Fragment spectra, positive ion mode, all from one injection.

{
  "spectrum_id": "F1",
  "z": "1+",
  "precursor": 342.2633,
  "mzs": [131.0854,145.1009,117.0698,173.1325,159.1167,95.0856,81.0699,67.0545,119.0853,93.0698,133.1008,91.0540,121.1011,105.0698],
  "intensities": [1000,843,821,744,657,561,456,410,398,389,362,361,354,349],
  "annotation": ["C10H11+","C11H13+","C9H9+","C13H17+","C12H15+","C7H11+","C6H9+","C5H7+","C9H11+","C7H9+","C10H13+","C7H7+","C9H13+","C8H9+"]
}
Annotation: Tentative composition C19H36NO4+. (p = 0.81). RT = 442 s

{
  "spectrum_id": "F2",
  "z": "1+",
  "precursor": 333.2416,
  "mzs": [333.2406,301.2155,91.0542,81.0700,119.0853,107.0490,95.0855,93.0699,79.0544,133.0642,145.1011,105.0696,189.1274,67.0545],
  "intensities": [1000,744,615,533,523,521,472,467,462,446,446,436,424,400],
  "annotation": ["C21H33O3+ (precursor)","","C7H7+","C6H9+","C9H11+","","C7H11+","C7H9+","C6H7+","C9H9O+","C11H13+","C8H9+","C13H17O+","C5H7+"]
}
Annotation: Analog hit: 9-hydroxy-1,4a-dimethyl-7-propan-2-yl-2,3,4,9,10,10a-hexahydrophenanthrene-1-carboxylic acid | CC(C)c1ccc2c(c1)C(O)CC1C(C)(C(=O)O)CCCC21C | [M+H]+ | delta +16.0313 | +CH4. So [M+H]+ of C21H32O3. The formula is firmer than the structure. RT = 393 s

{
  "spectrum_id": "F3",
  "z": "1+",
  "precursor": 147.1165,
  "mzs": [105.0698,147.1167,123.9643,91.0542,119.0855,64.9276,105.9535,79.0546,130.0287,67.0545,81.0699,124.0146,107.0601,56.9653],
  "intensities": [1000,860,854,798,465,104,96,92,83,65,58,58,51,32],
  "annotation": ["C8H9+ (C3H6 lost)","C11H15+ (precursor)","","C7H7+ (C4H8 lost)","C9H11+ (C2H4 lost)","","","C6H7+ (C5H8 lost)","","C5H7+ (C6H8 lost)","C6H9+ (C5H6 lost)","","",""]
}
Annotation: The ion is C11H15+. (p = 1.00). RT = 453 s

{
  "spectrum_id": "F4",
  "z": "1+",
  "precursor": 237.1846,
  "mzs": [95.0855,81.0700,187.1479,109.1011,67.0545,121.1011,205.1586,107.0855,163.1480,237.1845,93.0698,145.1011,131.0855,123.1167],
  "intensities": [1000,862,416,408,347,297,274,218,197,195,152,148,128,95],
  "annotation": ["C7H11+","C6H9+","C14H19+ (CH6O2 lost)","C8H13+","C5H7+","C9H13+","C14H21O+ (CH4O lost)","C8H11+","C12H19+ (C3H6O2 lost)","C15H25O2+ (precursor)","C7H9+","","","C9H15+"]
}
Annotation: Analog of FA 18:3 methyl ester; mass difference -56.0626, -C4H8. So [M+H]+ of C15H24O2. Most simply C4H8 fewer (shorter chain), position undetermined. Treat the relationship as a lead only. RT = 438 s

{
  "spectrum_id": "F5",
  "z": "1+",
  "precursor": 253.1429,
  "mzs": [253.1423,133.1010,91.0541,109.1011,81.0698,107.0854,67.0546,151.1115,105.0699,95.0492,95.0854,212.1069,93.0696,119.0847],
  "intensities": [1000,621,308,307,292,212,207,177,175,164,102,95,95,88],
  "annotation": ["C14H21O4+ (precursor)","C10H13+","C7H7+","C8H13+","C6H9+","C8H11+","C5H7+","C10H15O+","C8H9+","C6H7O+","C7H11+","","C7H9+","C9H11+"]
}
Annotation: The ion is C14H21O4+. (p = 0.95). RT = 341 s

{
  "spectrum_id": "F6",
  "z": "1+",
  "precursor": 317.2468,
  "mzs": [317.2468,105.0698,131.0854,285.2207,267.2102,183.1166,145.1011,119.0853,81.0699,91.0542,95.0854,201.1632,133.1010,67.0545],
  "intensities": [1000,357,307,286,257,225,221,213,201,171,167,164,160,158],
  "annotation": ["C21H33O2+ (precursor)","C8H9+","C10H11+","C20H29O+ (CH4O lost)","C20H27+ (CH6O2 lost)","","C11H13+","C9H11+","C6H9+","C7H7+","C7H11+","C15H21+","C10H13+","C5H7+"]
}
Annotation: Level 3: related to the [M+H]+ ion of 6-pentadeca-1,3,6,9-tetraenyloxan-2-one, CCCCCC=CCC=CCC=CC=CC1CCCC(=O)O1, with +CH2 (+14.0157 Da). That gives C21H32O2 ([M+H]+). Most simply one more CH2 (methylated form or homolog), position undetermined. The formula is firmer than the structure. RT = 433 s

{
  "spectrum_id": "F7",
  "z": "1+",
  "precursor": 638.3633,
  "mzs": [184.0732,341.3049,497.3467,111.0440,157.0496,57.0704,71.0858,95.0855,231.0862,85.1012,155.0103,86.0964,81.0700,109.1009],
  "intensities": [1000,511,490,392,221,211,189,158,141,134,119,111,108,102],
  "annotation": ["C5H15NO4P+","C21H41O3+","C28H49O7+","C6H7O2+","C7H9O4+","C4H9+","C5H11+","C7H11+","C10H15O6+","C6H13+","C3H8O5P+","C5H12N+","C6H9+","C8H13+"]
}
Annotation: The ion is C30H57NO11P+. Class: Glycerophospholipids. (p = 0.94). RT = 417 s

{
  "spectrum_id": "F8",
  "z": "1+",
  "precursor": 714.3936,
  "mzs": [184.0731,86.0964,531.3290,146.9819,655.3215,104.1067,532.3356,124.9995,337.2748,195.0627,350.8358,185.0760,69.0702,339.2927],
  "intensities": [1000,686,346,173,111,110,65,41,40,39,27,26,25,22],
  "annotation": ["","C5H12N+","","C2H5NaO4P+","C31H53NaO11P+ (C3H9N lost)","C5H14NO+","C25H52NNaO7P+","","","","","","",""]
}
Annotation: The ion is C34H62NNaO11P+. Class: Glycerophospholipids. (p = 0.93). RT = 376 s

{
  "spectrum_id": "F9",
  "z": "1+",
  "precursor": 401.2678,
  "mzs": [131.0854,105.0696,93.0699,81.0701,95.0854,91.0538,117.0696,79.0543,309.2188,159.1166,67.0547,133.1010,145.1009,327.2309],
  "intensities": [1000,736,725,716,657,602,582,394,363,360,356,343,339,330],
  "annotation": ["C10H11+","C8H9+","C7H9+","C6H9+","C7H11+","C7H7+","C9H9+","C6H7+","","C12H15+","C5H7+","C10H13+","C11H13+","C22H31O2+ (C3H6O2 lost)"]
}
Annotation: The ion is C25H37O4+. (p = 1.00). RT = 341 s

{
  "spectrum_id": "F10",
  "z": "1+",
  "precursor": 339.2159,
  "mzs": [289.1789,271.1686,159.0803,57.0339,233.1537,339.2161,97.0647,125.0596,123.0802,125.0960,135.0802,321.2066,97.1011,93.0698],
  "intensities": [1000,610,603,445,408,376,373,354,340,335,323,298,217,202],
  "annotation": ["C18H25O3+ (CH6O2 lost)","C18H23O2+ (CH8O3 lost)","C11H11O+","C3H5O+","C15H21O2+","C19H31O5+ (precursor)","C6H9O+","C7H9O2+","C8H11O+","C8H13O+","C9H11O+","C19H29O4+ (H2O lost)","C7H13+","C7H9+"]
}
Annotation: The ion is C19H31O5+. (p = 1.00). RT = 350 s

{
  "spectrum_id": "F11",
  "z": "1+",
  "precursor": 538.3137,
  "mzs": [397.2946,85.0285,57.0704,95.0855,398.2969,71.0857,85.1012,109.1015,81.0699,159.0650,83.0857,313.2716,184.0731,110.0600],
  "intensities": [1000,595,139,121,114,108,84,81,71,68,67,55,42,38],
  "annotation": ["C23H41O5+","C4H5O2+","C4H9+","C7H11+","","C5H11+","C6H13+","C8H13+","C6H9+","C7H11O4+","C6H11+","","C5H15NO4P+",""]
}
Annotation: The ion is C25H49NO9P+. Class: Glycerophospholipids. (p = 0.95). RT = 384 s

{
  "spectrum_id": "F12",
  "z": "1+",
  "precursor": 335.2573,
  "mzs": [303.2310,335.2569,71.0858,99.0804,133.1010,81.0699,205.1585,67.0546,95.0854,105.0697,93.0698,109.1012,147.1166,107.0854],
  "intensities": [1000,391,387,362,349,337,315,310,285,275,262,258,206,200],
  "annotation": ["C20H31O2+ (CH4O lost)","C21H35O3+ (precursor)","C5H11+","C6H11O+","C10H13+","C6H9+","C14H21O+","C5H7+","C7H11+","C8H9+","C7H9+","C8H13+","C11H15+","C8H11+"]
}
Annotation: Level 3: related to FA 20:4;O, with +CH2 (+14.0157 Da). Ion C21H35O3+, neutral C21H34O3. The scaffold is a hypothesis. RT = 414 s

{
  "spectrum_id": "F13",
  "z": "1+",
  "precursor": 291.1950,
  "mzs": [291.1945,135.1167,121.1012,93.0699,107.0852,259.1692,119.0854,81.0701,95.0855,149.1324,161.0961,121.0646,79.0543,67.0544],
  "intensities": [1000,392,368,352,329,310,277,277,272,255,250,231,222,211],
  "annotation": ["C18H27O3+ (precursor)","C10H15+","C9H13+","C7H9+","C8H11+","","C9H11+","C6H9+","C7H11+","C11H17+","C11H13O+","C8H9O+","C6H7+","C5H7+"]
}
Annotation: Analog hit: FA 18:4 | [M+H]+ | delta +13.9793 | +O -H2. So [M+H]+ of C18H26O3. The scaffold is a hypothesis. RT = 336 s

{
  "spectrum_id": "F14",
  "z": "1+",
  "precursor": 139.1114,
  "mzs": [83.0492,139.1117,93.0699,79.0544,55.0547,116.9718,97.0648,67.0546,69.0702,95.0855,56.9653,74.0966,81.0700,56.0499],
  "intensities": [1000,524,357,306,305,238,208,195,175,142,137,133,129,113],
  "annotation": ["C5H7O+ (C4H8 lost)","C9H15O+ (precursor)","C7H9+ (C2H6O lost)","C6H7+ (C3H8O lost)","C4H7+ (C5H8O lost)","","C6H9O+ (C3H6 lost)","C5H7+ (C4H8O lost)","C5H9+ (C4H6O lost)","C7H11+ (C2H4O lost)","","","C6H9+ (C3H6O lost)",""]
}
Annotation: The ion is C9H15O+. (p = 1.00). RT = 394 s

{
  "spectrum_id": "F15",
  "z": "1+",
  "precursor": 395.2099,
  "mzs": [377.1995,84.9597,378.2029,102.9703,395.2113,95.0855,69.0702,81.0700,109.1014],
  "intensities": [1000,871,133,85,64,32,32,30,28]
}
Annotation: Not annotated. RT = 437 s

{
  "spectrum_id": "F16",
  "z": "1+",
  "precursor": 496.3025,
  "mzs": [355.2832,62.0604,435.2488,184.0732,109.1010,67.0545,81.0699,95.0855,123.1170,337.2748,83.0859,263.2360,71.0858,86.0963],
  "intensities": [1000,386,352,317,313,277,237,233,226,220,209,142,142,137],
  "annotation": ["C21H39O4+","C2H8NO+","C21H40O7P+ (C2H7NO lost)","C5H15NO4P+","C8H13+","C5H7+","C6H9+","C7H11+","C9H15+","","C6H11+","C18H31O+","C5H11+","C5H12N+"]
}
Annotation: The ion is C23H47NO8P+. Class: Glycerophospholipids. (p = 1.00). RT = 332 s

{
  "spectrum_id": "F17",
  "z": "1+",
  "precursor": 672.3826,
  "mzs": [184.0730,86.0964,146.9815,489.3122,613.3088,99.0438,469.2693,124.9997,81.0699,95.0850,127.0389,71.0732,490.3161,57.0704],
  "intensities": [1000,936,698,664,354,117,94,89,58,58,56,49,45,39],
  "annotation": ["","C5H12N+","C2H5NaO4P+","C29H46O4P+","C29H51NaO10P+ (C3H9N lost)","C5H7O2+","","","C6H9+","C7H11+","C6H7O3+","","",""]
}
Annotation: The ion is C32H60NNaO10P+. Class: Glycerophospholipids. (p = 0.99). RT = 449 s

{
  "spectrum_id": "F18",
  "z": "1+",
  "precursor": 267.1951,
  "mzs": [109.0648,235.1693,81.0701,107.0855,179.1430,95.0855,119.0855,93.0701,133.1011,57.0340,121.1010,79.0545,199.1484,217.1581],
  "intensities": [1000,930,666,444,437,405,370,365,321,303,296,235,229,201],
  "annotation": ["C7H9O+","C15H23O2+ (CH4O lost)","C6H9+","C8H11+","C12H19O+ (C4H8O2 lost)","C7H11+","C9H11+","C7H9+","C10H13+","C3H5O+","C9H13+","C6H7+","C15H19+ (CH8O3 lost)","C15H21O+ (CH6O2 lost)"]
}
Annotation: The ion is C16H27O3+. (p = 0.99). RT = 387 s

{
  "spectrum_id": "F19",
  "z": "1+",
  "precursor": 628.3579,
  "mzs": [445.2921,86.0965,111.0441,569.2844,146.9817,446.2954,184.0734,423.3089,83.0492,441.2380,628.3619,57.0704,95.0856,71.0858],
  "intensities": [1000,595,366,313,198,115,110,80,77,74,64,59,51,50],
  "annotation": ["","C5H12N+","C6H7O2+","C27H47NaO9P+ (C3H9N lost)","C2H5NaO4P+","","","","C5H7O+","C21H39NaO6P+","C30H56NNaO9P+ (precursor)","C4H9+","C7H11+","C5H11+"]
}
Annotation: Lipid PC 22:2;O (C30H56NO9P, [M+Na]+); chains and positions are not fixed. (p = 0.92). RT = 406 s

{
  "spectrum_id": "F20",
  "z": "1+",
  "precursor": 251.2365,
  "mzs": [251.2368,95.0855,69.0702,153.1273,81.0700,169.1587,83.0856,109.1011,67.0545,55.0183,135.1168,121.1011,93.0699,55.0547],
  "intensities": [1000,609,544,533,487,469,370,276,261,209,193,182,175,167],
  "annotation": ["C17H31O+ (precursor)","C7H11+","C5H9+","C10H17O+ (C7H14 lost)","C6H9+","","C6H11+","C8H13+","C5H7+","","C10H15+","C9H13+","C7H9+","C4H7+"]
}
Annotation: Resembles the [M+H-H2O]+ spectrum of FA 18:1 (m/z 265.2526); the precursor differs by -CH2. Ion formula C17H31O+. The link is tentative. RT = 414 s

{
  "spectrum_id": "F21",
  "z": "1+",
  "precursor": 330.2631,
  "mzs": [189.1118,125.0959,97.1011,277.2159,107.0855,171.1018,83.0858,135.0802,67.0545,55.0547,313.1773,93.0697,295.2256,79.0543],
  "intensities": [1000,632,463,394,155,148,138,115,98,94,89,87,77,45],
  "annotation": ["C9H17O4+","C8H13O+","C7H13+","C18H29O2+ (2 H2O + NH3 lost)","C8H11+","C9H15O3+","C6H11+","C9H11O+","C5H7+","C4H7+","","C7H9+","C18H31O3+ (H2O + NH3 lost)","C6H7+"]
}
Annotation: The ion is C18H36NO4+. Class: Fatty Acyls. (p = 1.00). RT = 322 s

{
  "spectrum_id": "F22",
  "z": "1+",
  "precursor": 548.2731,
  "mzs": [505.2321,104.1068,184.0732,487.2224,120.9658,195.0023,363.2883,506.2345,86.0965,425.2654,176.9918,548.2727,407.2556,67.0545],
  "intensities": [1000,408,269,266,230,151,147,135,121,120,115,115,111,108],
  "annotation": ["C25H39NaO7P+ (C2H5N lost)","C5H14NO+","","C25H37NaO6P+ (C2H7NO lost)","","C3H9NaO6P+","C23H39O3+","","C5H12N+","","C3H7NaO5P+","C27H44NNaO7P+ (precursor)","","C5H7+"]
}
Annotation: The ion is C27H44NNaO7P+. Class: Glycerophospholipids. (p = 0.94). RT = 360 s

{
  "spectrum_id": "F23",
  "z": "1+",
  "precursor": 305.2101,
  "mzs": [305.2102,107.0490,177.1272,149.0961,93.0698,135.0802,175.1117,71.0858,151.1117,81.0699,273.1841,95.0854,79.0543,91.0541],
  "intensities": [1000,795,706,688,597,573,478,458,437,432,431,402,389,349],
  "annotation": ["C19H29O3+ (precursor)","C7H7O+","C12H17O+","C10H13O+","C7H9+","C9H11O+","C12H15O+","C5H11+","","C6H9+","","C7H11+","C6H7+","C7H7+"]
}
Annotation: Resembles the [M+H-H2O]+ spectrum of FA 18:3;O2 (m/z 293.2111); the precursor differs by +C. That gives C19H29O3+. Treat the relationship as a lead only. RT = 360 s

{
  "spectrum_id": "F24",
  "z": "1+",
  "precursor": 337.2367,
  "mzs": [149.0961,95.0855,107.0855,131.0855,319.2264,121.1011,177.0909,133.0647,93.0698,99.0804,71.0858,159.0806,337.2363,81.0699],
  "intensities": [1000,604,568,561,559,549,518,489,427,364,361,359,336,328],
  "annotation": ["C10H13O+","C7H11+","C8H11+","C10H11+","C20H31O3+ (H2O lost)","C9H13+","C11H13O2+","C9H9O+","C7H9+","C6H11O+","C5H11+","C11H11O+","C20H33O4+ (precursor)","C6H9+"]
}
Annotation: The ion is C20H33O4+. (p = 1.00). RT = 412 s

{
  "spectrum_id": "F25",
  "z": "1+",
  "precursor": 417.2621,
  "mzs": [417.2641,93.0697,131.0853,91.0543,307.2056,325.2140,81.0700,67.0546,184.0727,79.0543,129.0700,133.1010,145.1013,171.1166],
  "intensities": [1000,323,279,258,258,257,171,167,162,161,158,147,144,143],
  "annotation": ["C25H37O5+ (precursor)","C7H9+","C10H11+","C7H7+","C22H27O+","","C6H9+","C5H7+","C9H12O4+•","C6H7+","C10H9+","C10H13+","C11H13+","C13H15+"]
}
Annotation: Precursor ion composition C25H37O5+; no structure assigned. RT = 323 s

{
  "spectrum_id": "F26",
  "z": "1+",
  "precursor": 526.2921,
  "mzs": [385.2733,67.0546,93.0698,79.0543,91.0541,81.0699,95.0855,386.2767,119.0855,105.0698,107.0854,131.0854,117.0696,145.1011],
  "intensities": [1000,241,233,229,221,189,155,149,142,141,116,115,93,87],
  "annotation": ["C25H37O3+","C5H7+","C7H9+","C6H7+","C7H7+","C6H9+","C7H11+","","C9H11+","C8H9+","C8H11+","C10H11+","C9H9+","C11H13+"]
}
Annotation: The ion is C27H45NO7P+. Class: Glycerophospholipids. (p = 1.00). RT = 357 s

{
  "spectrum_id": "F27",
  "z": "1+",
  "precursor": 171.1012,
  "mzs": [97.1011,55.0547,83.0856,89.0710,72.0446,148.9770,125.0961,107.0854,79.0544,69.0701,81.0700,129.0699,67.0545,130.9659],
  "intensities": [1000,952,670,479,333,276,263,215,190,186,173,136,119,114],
  "annotation": ["C7H13+ (C2H2O3 lost)","C4H7+","C6H11+ (C3H4O3 lost)","","","","C8H13O+ (CH2O2 lost)","C8H11+ (CH2O2 + H2O lost)","C6H7+ (C3H8O3 lost)","C5H9+","C6H9+ (C3H6O3 lost)","","C5H7+",""]
}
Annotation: The ion is C9H15O3+. Class: Lactones. (p = 1.00). RT = 322 s

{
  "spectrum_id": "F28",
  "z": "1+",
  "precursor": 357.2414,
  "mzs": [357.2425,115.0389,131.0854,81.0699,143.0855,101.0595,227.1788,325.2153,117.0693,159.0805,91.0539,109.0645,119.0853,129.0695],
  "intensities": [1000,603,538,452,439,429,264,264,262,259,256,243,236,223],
  "annotation": ["C23H33O3+ (precursor)","C5H7O3+","C10H11+","C6H9+","C11H11+","C5H9O2+","C17H23+","C22H29O2+ (CH4O lost)","C9H9+","C11H11O+","C7H7+","C7H9O+","C9H11+","C10H9+"]
}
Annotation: The ion is C23H33O3+. (p = 0.99). RT = 349 s

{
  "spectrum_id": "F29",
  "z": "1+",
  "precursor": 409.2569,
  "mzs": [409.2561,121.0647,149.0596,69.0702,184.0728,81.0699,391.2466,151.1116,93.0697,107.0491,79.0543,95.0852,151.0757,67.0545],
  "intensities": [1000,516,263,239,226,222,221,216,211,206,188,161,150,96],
  "annotation": ["C23H37O6+ (precursor)","C8H9O+","C9H9O2+","C5H9+","C9H12O4+•","C6H9+","C23H35O5+ (H2O lost)","C10H15O+","C7H9+","C7H7O+","C6H7+","C7H11+","C9H11O2+","C5H7+"]
}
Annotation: The ion is best explained as C23H37O6+. RT = 351 s

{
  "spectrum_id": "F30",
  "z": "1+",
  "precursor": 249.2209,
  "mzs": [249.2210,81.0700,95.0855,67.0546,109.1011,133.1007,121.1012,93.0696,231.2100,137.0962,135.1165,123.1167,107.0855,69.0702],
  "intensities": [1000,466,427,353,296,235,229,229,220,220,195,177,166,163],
  "annotation": ["C17H29O+ (precursor)","C6H9+","C7H11+","C5H7+","C8H13+","C10H13+","C9H13+","C7H9+","C17H27+ (H2O lost)","C9H13O+","C10H15+","C9H15+","C8H11+","C5H9+"]
}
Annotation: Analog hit: FA 16:1 | [M+H-H2O]+ | delta +12.0000 | +C. That gives C17H29O+. The formula is firmer than the structure. RT = 337 s

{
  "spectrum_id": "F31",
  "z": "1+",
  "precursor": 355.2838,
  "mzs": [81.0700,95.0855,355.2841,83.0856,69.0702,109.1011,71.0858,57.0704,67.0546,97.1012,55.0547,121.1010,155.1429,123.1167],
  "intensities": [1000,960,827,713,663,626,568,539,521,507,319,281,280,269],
  "annotation": ["C6H9+","C7H11+","C21H39O4+ (precursor)","C6H11+","C5H9+","C8H13+","C5H11+","C4H9+","C5H7+","C7H13+","C4H7+","C9H13+","C10H19O+","C9H15+"]
}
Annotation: Likely formula C21H38O4 ([M+H]+, ion C21H39O4+). Class: Fatty Acyls. (p = 0.94). RT = 401 s

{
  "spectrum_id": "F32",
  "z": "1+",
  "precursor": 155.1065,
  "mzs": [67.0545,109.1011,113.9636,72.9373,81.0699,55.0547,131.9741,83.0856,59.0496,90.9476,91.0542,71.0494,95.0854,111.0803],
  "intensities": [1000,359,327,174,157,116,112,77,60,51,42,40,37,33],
  "annotation": ["C5H7+ (C4H8O2 lost)","C8H13+ (CH2O2 lost)","","","C6H9+ (C3H6O2 lost)","C4H7+","","C6H11+ (C3H4O2 lost)","C3H7O+ (C6H8O lost)","","C7H7+ (C2H8O2 lost)","C4H7O+ (C5H8O lost)","",""]
}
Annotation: Likely formula C9H14O2 ([M+H]+, ion C9H15O2+). (p = 0.92). RT = 401 s

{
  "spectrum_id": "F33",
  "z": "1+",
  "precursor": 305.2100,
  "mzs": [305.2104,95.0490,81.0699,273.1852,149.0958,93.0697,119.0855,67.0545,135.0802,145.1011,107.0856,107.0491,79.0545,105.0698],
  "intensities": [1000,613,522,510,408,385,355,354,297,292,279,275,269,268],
  "annotation": ["C19H29O3+ (precursor)","C6H7O+","C6H9+","","C10H13O+","C7H9+","C9H11+","C5H7+","C9H11O+","C11H13+","C8H11+","C7H7O+","C6H7+","C8H9+"]
}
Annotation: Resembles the [M+H-H2O]+ spectrum of FA 18:3;O2 (m/z 293.2111); the precursor differs by +C. That gives C19H29O3+. Treat the relationship as a lead only. RT = 320 s

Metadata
Source: Mus musculus
Acquired on: Q Exactive
Preparation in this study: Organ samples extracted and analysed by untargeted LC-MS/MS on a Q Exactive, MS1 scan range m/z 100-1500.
Sample: material: heart; sex: female
Study: ABX 3D Mouse Plates 22-28
Tags: 3DMouse
Repository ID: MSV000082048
